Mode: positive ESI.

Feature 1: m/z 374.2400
72.081 <100> "C4H10N+"
86.097 <94> "C5H12N+"
129.102 <88> "C6H13N2O+"
84.081 <60> "C5H10N+"
147.113 <49> "C6H15N2O2+"
130.086 <42> "C6H12NO2+"
200.139 <41> "C9H18N3O2+ (loss of C7H14N2O3)"
374.241 <33> "C16H32N5O5+ precursor"
205.082 <28> "C7H13N2O5+ (loss of C9H19N3)"
187.071 <15> "C7H11N2O4+ (loss of C9H21N3O)"
70.065 <15> "C4H8N+"
143.118 <14> "C7H15N2O+"
147.076 <12> "C5H11N2O3+"
357.213 <11> "C16H29N4O5+ (loss of NH3)"
276.913 <10>
159.076 <8> "C6H11N2O3+"
228.134 <8> "C10H18N3O3+ (loss of C6H14N2O2)"
163.943 <8>
340.243 <8>
110.071 <8> "C5H8N3+"
212.950 <7>
73.984 <7>
69.070 <6> "C5H9+"
84.044 <6> "C4H6NO+"
75.052 <6>
Call: Ion C16H32N5O5+, likely [M+H]+ of C16H31N5O5; structure open. Confidence 0.95. Elutes at 0.4 min.

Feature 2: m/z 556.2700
110.071 <100> "C5H8N3+"
251.150 <73> "C12H19N4O2+"
223.155 <54> "C11H19N4O+"
178.134 <10> "C10H16N3+"
290.160 <7> "C13H24NO6+"
86.096 <6> "C5H12N+"
Call: Ion formula C23H38N7O9+; adduct and structure open. Confidence 0.99. Elutes at 0.4 min.

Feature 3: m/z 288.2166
85.028 <100> "C4H5O2+"
288.216 <36> "C15H30NO4+ precursor"
229.144 <14> "C12H21O4+ (loss of C3H9N)"
60.081 <10> "C3H10N+"
237.908 <5>
Call: Ion formula C15H30NO4+; adduct and structure open. Confidence 1.00. Elutes at 3.9 min.

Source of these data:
Sample origin: Mus musculus
Mass spectrometer: Q Exactive
Study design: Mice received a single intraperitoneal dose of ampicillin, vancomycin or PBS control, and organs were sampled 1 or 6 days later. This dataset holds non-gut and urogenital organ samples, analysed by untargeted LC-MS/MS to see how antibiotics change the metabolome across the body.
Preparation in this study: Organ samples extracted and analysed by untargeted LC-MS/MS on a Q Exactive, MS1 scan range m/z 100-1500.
Sample: sex: female; material: trachea
Data set: ABX 3D Mouse Plates 22-28
